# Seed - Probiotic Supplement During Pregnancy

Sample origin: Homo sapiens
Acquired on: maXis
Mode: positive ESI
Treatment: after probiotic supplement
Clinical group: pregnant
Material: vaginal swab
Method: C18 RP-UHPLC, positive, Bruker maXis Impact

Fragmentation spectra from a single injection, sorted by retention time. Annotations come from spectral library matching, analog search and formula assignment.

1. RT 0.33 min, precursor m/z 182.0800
mz:77.037; intensity:47; label:C6H5+ phenyl
mz:91.053; intensity:999; label:C7H7+ benzyl/tropylium
mz:92.056; intensity:67
mz:95.048; intensity:412; label:C6H7O+ (piece *c1ccc(O)cc1)
mz:96.052; intensity:22
mz:103.053; intensity:35; label:C8H7+ loss of CH5NO3
mz:105.043; intensity:24
mz:107.048; intensity:168; label:C7H7O+ hydroxybenzyl
mz:109.063; intensity:48; label:C7H9O+ (piece *Cc1ccc(O)cc1)
mz:117.056; intensity:21
mz:118.064; intensity:58; label:C8H8N+ loss of CH2O2 + H2O
mz:119.048; intensity:613; label:C8H7O+ loss of CH5NO2
mz:120.051; intensity:47
mz:123.043; intensity:481; label:C7H7O2+ loss of C2H5NO
mz:124.046; intensity:38
mz:136.074; intensity:606; label:C8H10NO+ tyrosine immonium
mz:137.076; intensity:60
mz:147.042; intensity:63; label:C9H7O2+ loss of H2O + NH3
mz:165.053; intensity:25; label:C9H9O3+ loss of NH3
Assignment: [M+H]+ of Tyrosine (C9H11NO3); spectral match. NC(Cc1ccc(O)cc1)C(=O)O Regioisomers cannot be ruled out by MS2. Belongs to Organic acids and derivatives > Carboxylic acids and derivatives.

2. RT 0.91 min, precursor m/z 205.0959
mz:91.052; intensity:73; label:C7H7+
mz:115.053; intensity:204; label:C9H7+ loss of C2H6N2O2
mz:116.058; intensity:30
mz:117.056; intensity:155
mz:118.064; intensity:999; label:C8H8N+ (piece *c1c[nH]c2ccccc12)
mz:119.067; intensity:75
mz:130.064; intensity:159; label:C9H8N+ indolylmethyl (quinolinium)
mz:131.069; intensity:20
mz:132.079; intensity:275; label:C9H10N+ (piece *Cc1c[nH]c2ccccc12)
mz:133.083; intensity:26
mz:142.064; intensity:208; label:C10H8N+ loss of CH5NO2
mz:143.071; intensity:414
mz:144.043; intensity:31
mz:144.079; intensity:428; label:C10H10N+ loss of CH3NO2
mz:145.082; intensity:42
mz:146.059; intensity:936; label:C9H8NO+ loss of C2H5NO
mz:147.061; intensity:73
mz:155.060; intensity:40
mz:159.090; intensity:152; label:C10H11N2+ tryptophan immonium
mz:170.058; intensity:224; label:C11H8NO+ loss of H2O + NH3
mz:188.069; intensity:117; label:C11H10NO2+ loss of NH3
mz:189.071; intensity:20
Assignment: Putatively Tryptophan (C11H12N2O2, [M+H]+): NC(Cc1c[nH]c2ccccc12)C(=O)O. Compound class: Indoles and derivatives.

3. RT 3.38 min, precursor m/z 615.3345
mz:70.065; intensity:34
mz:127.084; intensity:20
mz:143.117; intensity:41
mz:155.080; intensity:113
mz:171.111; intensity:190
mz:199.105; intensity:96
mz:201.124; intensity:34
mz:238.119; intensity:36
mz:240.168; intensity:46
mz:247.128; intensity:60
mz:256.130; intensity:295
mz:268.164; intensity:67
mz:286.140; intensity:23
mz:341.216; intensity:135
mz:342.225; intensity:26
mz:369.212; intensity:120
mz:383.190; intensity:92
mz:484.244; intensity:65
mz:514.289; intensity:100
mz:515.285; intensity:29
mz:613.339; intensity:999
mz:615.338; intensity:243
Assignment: Not annotated.

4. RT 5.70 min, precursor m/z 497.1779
mz:129.051; intensity:10
mz:157.081; intensity:17
mz:233.077; intensity:476
mz:234.081; intensity:45
mz:277.065; intensity:30
mz:381.094; intensity:402; label:C19H18NaO7+
mz:382.098; intensity:68
mz:383.100; intensity:23
mz:497.177; intensity:999; label:precursor
Assignment: Likely formula C25H30O9 ([M+Na]+, ion C25H30NaO9+). Class: Benzene and substituted derivatives. Estimated probability 0.92.

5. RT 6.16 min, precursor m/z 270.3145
mz:102.127; intensity:33; label:C6H16N+
mz:105.032; intensity:10
mz:149.058; intensity:10
mz:184.205; intensity:31; label:C12H26N+ loss of C6H14
mz:185.208; intensity:7
mz:186.220; intensity:326; label:C12H28N+ loss of C6H12
mz:187.225; intensity:38
mz:270.314; intensity:999; label:precursor
Assignment: Composition C18H40N+; not identified further. Class: Organonitrogen compounds. Estimated probability 1.00.

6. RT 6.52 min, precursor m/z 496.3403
mz:86.097; intensity:22
mz:104.106; intensity:278; label:C5H14NO+
mz:124.999; intensity:57; label:C2H6O4P+
mz:166.062; intensity:50
mz:184.072; intensity:999
mz:185.076; intensity:71
mz:258.116; intensity:33
mz:313.272; intensity:54; label:C19H37O3+
mz:339.295; intensity:44
mz:478.325; intensity:47; label:C24H49NO6P+ loss of H2O
mz:496.341; intensity:118
Assignment: Lipid: LPC 16:0 (C24H50NO7P, [M+H]+). Branching and the place of the chain on the backbone are not determined.

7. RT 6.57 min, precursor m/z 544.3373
mz:79.053; intensity:31
mz:83.083; intensity:35
mz:86.096; intensity:87; label:C5H12N+
mz:97.100; intensity:42; label:C7H13+
mz:104.107; intensity:43; label:C5H14NO+
mz:109.100; intensity:32
mz:111.115; intensity:24
mz:121.099; intensity:32
mz:135.116; intensity:33
mz:146.980; intensity:999; label:C2H5NaO4P+
mz:147.984; intensity:35
mz:149.131; intensity:24
mz:184.071; intensity:87
mz:191.179; intensity:21
mz:240.098; intensity:38
mz:247.242; intensity:28
mz:265.253; intensity:44; label:C18H33O+
mz:339.290; intensity:751
mz:340.292; intensity:162
mz:341.292; intensity:34
mz:361.271; intensity:58
mz:459.250; intensity:57
mz:460.252; intensity:24
mz:475.213; intensity:27
mz:485.261; intensity:721; label:C23H43NaO7P+ loss of C3H9N
mz:486.267; intensity:171
mz:487.271; intensity:25
mz:544.337; intensity:236; label:precursor
Assignment: Likely formula C26H52NO7P ([M+Na]+, ion C26H52NNaO7P+). Class: Glycerophospholipids. Estimated probability 0.96.

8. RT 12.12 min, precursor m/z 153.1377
mz:96.080; intensity:76; label:C6H10N+ loss of C3H7N
mz:98.082; intensity:57
mz:111.091; intensity:79; label:C6H11N2+ loss of C3H6
mz:125.106; intensity:115; label:C7H13N2+ loss of C2H4
mz:137.108; intensity:35
mz:153.138; intensity:999; label:precursor
Assignment: Composition C9H17N2+; not identified further. Class: Azepanes. Estimated probability 1.00.
